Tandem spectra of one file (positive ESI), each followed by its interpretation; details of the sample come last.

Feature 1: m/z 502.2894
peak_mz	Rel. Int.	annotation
459.2481	100	C21H41NaO7P+ (loss of C2H5N)
415.1825	70
441.2376	27	C21H39NaO6P+ (loss of C2H7NO)
339.2894	25	C21H39O3+
120.9661	22
502.2902	21	precursor
397.1717	16
195.0028	14	C3H9NaO6P+
460.2516	11
433.1929	9
416.1856	8
95.0855	6	C7H11+
176.9922	6	C3H7NaO5P+
145.9977	6	C2H6NNaO3P+
89.0597	6	C4H9O2+
81.0700	5	C6H9+
164.0083	4	C2H8NNaO4P+
379.2817	4	C21H40NaO4+
Assignment: Ion C23H46NNaO7P+, likely [M+Na]+ of C23H46NO7P; structure open. Observed at 6.3 min.

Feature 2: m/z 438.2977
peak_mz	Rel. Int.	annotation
266.2840	100	C18H36N+
284.2943	45	C18H38NO+
438.2968	23	precursor
420.2873	20	C21H43NO5P+ (loss of H2O)
84.0809	11	C5H10N+
155.0104	8	C3H8O5P+
267.2871	8
364.2614	6	C18H39NO4P+ (loss of C3H6O2)
Assignment: [M+H]+ of LPE O-16:1, C21H44NO6P; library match, given at the level the spectrum supports. Belongs to ether lysophosphatidylethanolamine. Observed at 6.3 min.

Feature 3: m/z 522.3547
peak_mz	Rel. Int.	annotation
184.0732	100	C5H15NO4P+
104.1069	89	C5H14NO+
86.0964	20	C5H12N+
522.3572	8	precursor
124.9997	7	C2H6O4P+
60.0812	6	C3H10N+
204.1827	5
203.1793	4	C15H23+
504.3445	4	C26H51NO6P+ (loss of H2O)
Assignment: lysophosphatidylcholine; LPC 18:1; C26H52NO7P; [M+H]+. Observed at 6.4 min.

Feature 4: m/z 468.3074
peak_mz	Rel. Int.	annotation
327.2890	100	C20H39O3+
62.0604	26	C2H8NO+
57.0704	11	C4H9+
296.2943	10	C19H38NO+
71.0858	10	C5H11+
155.0104	8	C3H8O5P+
328.2923	8
85.1012	6	C6H13+
95.0855	6	C7H11+
81.0700	5	C6H9+
407.2552	4	C20H40O6P+ (loss of C2H7NO)
Assignment: [M+H]+ of LPE 17:0, C22H46NO7P (rule-based lipid annotation). Observed at 6.5 min.

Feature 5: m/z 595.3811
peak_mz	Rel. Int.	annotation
595.3818	100	precursor
89.0597	12
133.0858	6
87.0441	4	C4H7O2+
71.0858	3	C5H11+
155.0677	3	C6H12NaO3+
111.0416	2	C4H8NaO2+
57.0703	2	C4H9+
171.0626	2	C6H12NaO4+
243.1199	2	C10H20NaO5+
177.1121	2
73.0287	2	C3H5O2+
85.1012	2	C6H13+
297.2419	2	C18H33O3+
199.0942	2	C8H16NaO4+
121.0649	2	C8H9O+
127.0368	2	C4H8NaO3+
331.1747	1	C16H27O7+
73.0650	1	C4H9O+
83.0103	1	C2H4NaO2+
131.0700	1	C6H11O3+
80.0545	1
81.0699	1	C6H9+
99.0440	1	C5H7O2+
509.2711	1	C25H42NaO9+ (loss of C6H14)
112.0495	1
102.0676	1
165.0908	1	C10H13O2+
Assignment: Ion C31H56NaO9+, likely [M+Na]+ of C31H56O9; structure open. Likely class: Benzene and substituted derivatives. Observed at 6.8 min.
Structure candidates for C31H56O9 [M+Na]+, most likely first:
  0.20 CCCCCCC(C)(C)c1ccc(OCCOCCOCCOCCOCCOCCOCCOCCO)cc1
  0.07 CCCCCCCCCc1ccc(OCCOCCOCCOCCOCCOCCOCCOCCO)cc1
  0.73 something else

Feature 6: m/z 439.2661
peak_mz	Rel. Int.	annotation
439.2669	100	precursor
227.2006	61	C14H27O2+
379.2458	36	C20H36NaO5+ (loss of C2H4O2)
319.2242	16	C18H32NaO3+
163.1482	15	C12H19+
228.2039	14
121.1011	14	C9H13+
71.0494	13	C4H7O+
81.0700	12	C6H9+
95.0855	10	C7H11+
89.0597	9	C4H9O2+
57.0703	8	C4H9+
107.0855	7	C8H11+
93.0699	7	C7H9+
181.1584	6	C12H21O+
263.1612	6	C14H24NaO3+
87.0441	5	C4H7O2+
67.0545	5	C5H7+
71.0858	5	C5H11+
79.0544	4	C6H7+
133.0856	4
109.1011	4	C8H13+
323.1815	3
380.2486	3
241.1789	3	C14H25O3+
85.1010	3	C6H13+
135.1167	3	C10H15+
Assignment: Ion C22H40NaO7+, likely [M+Na]+ of C22H40O7; structure open. Observed at 6.8 min.

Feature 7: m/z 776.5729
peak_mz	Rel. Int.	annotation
89.0597	100	C4H9O2+
133.0859	47
57.0703	24	C4H9+
71.0858	23	C5H11+
87.0441	18	C4H7O2+
85.1012	16	C6H13+
177.1121	13	C8H17O4+
73.0651	11	C4H9O+
117.0910	9	C6H13O2+
131.0704	5	C6H11O3+
97.1013	4	C7H13+
Assignment: Ion C38H82NO14+, likely [M+NH4]+ of C38H78O14; structure open. Likely class: Organooxygen compounds. Observed at 6.9 min.
Structure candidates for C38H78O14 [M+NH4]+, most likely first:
  0.47 CCCCCCCCCCCCOCCOCCOCCOCCOCCOCCOCCOCCOCCOCCOCCOCCOCCO
  0.53 something else

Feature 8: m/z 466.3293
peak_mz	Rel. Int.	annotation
294.3151	100	C20H40N+
312.3255	48	C20H42NO+
466.3299	20	precursor
448.3187	18	C23H47NO5P+ (loss of H2O)
84.0809	11	C5H10N+
155.0105	9	C3H8O5P+
295.3183	9
392.2926	5	C20H43NO4P+ (loss of C3H6O2)
313.3286	4
Assignment: Ion C23H49NO6P+, likely [M+H]+ of C23H48NO6P; structure open. Likely class: Glycerophospholipids. Observed at 6.9 min.

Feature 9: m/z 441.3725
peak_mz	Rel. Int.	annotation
95.0855	100	C7H11+
109.1012	64	C8H13+
163.1482	62	C12H19+
135.1168	55	C10H15+
107.0856	54	C8H11+
121.1012	52	C9H13+
203.1796	49	C15H23+
81.0701	41	C6H9+
149.1325	40	C11H17+
189.1638	40	C14H21+
175.1482	39	C13H19+
161.1325	38	C12H17+
133.1012	37
111.0805	36	C7H11O+
229.1947	35	C17H25+
147.1169	34	C11H15+
423.3631	34	C30H47O+ (loss of H2O)
215.1796	33	C16H23+
119.0855	32	C9H11+
177.1636	31	C13H21+
123.1169	30	C9H15+
201.1637	29	C15H21+
247.2058	26	C17H27O+
159.1171	24	C12H15+
93.0699	22	C7H9+
217.1954	21	C16H25+
219.1744	21	C15H23O+
173.1328	18	C13H17+
Assignment: Composition C30H49O2+; not identified further. Likely class: Prenol lipids. Observed at 7.1 min.

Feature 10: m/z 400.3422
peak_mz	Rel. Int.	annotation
85.0285	100	C4H5O2+
400.3421	38	precursor
60.0812	12	C3H10N+
255.2318	8	C16H31O2+
341.2689	6	C20H37O4+ (loss of C3H9N)
89.0598	4
Assignment: Composition C23H46NO4+; not identified further. Likely class: Fatty Acyls. Observed at 7.2 min.

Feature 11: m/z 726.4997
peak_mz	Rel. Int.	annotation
255.2319	100	C16H31O2+
227.2008	28	C14H27O2+
89.0598	21	C4H9O2+
103.0390	14	C4H7O3+
133.0859	12
87.0442	9	C4H7O2+
201.1122	7	C10H17O4+
95.0857	5	C7H11+
71.0858	5	C5H11+
81.0701	5	C6H9+
57.0704	4	C4H9+
67.0546	4	C5H7+
Assignment: Ion C36H72NO13+, likely [M+NH4]+ of C36H68O13; structure open. Observed at 7.2 min.

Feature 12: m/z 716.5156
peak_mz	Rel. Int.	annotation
255.2319	100	C16H31O2+
89.0598	21	C4H9O2+
256.2351	12
133.0860	12
87.0441	7	C4H7O2+
Assignment: Ion C35H74NO13+, likely [M+NH4]+ of C35H70O13; structure open. Observed at 7.3 min.

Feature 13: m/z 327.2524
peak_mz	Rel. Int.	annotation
95.0856	100	C7H11+
81.0701	84	C6H9+
109.1013	70	C8H13+
89.0598	65
67.0546	53	C5H7+
123.1169	38	C9H15+
133.0860	34
69.0703	32	C5H9+
97.1012	18	C7H13+
137.1326	17	C10H17+
83.0857	17	C6H11+
207.2107	17	C15H27+
310.3100	15
151.1483	13	C11H19+
111.1171	12	C8H15+
57.0704	10	C4H9+
69.0339	9	C4H5O+
55.0547	8	C4H7+
177.1119	5
62.0605	4
125.1325	4	C9H17+
Assignment: Ion C19H35O4+, likely [M+H]+ of C19H34O4; structure open. Observed at 7.3 min.

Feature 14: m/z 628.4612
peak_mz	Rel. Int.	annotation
255.2319	100	C16H31O2+
89.0598	12	C4H9O2+
256.2352	11
133.0860	7
Assignment: Ion C31H66NO11+, likely [M+NH4]+ of C31H62O11; structure open. Observed at 7.3 min.
Structure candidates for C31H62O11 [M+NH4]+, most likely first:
  0.07 CCCCCCCCCCCCCC(=O)OCCOCCOCCOCC(O)COCCOCCOCCOCCO (in silico)
  0.06 CCCCCCCCCCCCCC(=O)OCCOCCOCCOCCOCC(O)COCCOCCOCCO (in silico)
  0.87 something else

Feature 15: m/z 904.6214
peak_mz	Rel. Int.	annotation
171.1381	100	C10H19O2+
143.1068	66	C8H15O2+
199.1693	64	C12H23O2+
89.0598	22	C4H9O2+
133.0860	10
87.0442	9	C4H7O2+
71.0858	7	C5H11+
67.0546	7	C5H7+
95.0856	7	C7H11+
57.0704	7	C4H9+
199.1328	6	C11H19O3+
93.0701	5	C7H9+
81.0699	5	C6H9+
172.1413	5
73.0288	5	C3H5O2+
131.0856	4	C10H11+
105.0700	4	C8H9+
Assignment: Ion C44H90NO17+, likely [M+NH4]+ of C44H86O17; structure open. Observed at 7.3 min.

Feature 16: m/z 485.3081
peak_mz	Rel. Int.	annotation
485.3087	100	precursor
275.1099	22	C10H20NaO7+
231.0840	3	C8H16NaO6+
427.3036	3	C22H44NaO6+ (loss of C2H2O2)
Assignment: Ion C24H46NaO8+, likely [M+Na]+ of C24H46O8; structure open. Observed at 7.3 min.
Structure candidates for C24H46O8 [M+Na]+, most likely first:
  0.21 CCCCCCCCCCCCCC(=O)OCCOCCOCCOCCOCC(=O)O (in silico)
  0.79 something else

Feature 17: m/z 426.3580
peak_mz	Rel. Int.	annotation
85.0285	100	C4H5O2+
426.3580	36	precursor
60.0812	13	C3H10N+
Assignment: Composition C25H48NO4+; not identified further. Likely class: Fatty Acyls. Observed at 7.4 min.

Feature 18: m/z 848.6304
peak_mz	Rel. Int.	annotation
89.0598	100	C4H9O2+
133.0860	53
87.0442	27	C4H7O2+
71.0858	22	C5H11+
57.0704	21	C4H9+
177.1123	17	C8H17O4+
85.1013	16	C6H13+
73.0651	11	C4H9O+
117.0910	10	C6H13O2+
73.0287	6	C3H5O2+
81.0700	5	C6H9+
131.0703	5	C6H11O3+
93.0698	5	C7H9+
83.0858	5	C6H11+
69.0702	4	C5H9+
97.1013	4	C7H13+
59.0496	4	C3H7O+
447.3473	4	C28H47O4+
67.0546	4	C5H7+
Assignment: Ion C42H90NO15+, likely [M+NH4]+ of C42H86O15; structure open. Observed at 7.5 min.
Structure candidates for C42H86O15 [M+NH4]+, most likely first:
  0.30 CCCCCCCCCCCCCCOCCOCCOCCOCCOCCOCCOCCOCCOCCOCCOCCOCCOCCOCCO
  0.70 something else

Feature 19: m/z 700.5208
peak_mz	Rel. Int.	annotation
269.2473	100	C17H33O2+
89.0598	29	C4H9O2+
133.0860	16
270.2508	7
87.0441	6	C4H7O2+
283.2628	6	C18H35O2+
177.1121	4	C8H17O4+
Assignment: Ion C35H74NO12+, likely [M+NH4]+ of C35H70O12; structure open. Likely class: Fatty Acyls. Observed at 7.6 min.
Structure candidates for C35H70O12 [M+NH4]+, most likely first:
  0.16 CCCCCCCCCCCCCCC(=O)OCCOCCOCCOCCOCCOCCOCCOCCOCCOCCO (in silico)
  0.03 CC(C)CCCCCCCCCCCC(=O)OCCOCCOCCOCCOCCOCCOCCOCCOCCOCCO (in silico)
  0.81 something else

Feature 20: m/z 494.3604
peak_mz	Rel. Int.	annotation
322.3466	100	C22H44N+
340.3576	47	C22H46NO+
494.3607	21	precursor
476.3499	18	C25H51NO5P+ (loss of H2O)
155.0104	11	C3H8O5P+
323.3500	10
84.0809	9
269.2472	7
420.3237	5	C22H47NO4P+ (loss of C3H6O2)
341.3607	5
Assignment: [M+H]+ of C25H52NO6P. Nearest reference: LPE O-20:1; the fit is partial. Observed at 7.6 min.

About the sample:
Sample origin: Homo sapiens
MS platform: Q Exactive
Study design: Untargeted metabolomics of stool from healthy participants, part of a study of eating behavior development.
Extract: ethanol-water (9:1)
Material: stool
Clinical group: healthy
Method: C18 RP-UHPLC, Q Exactive, positive mode
Dataset: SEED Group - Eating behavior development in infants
Tags: Metabolomics
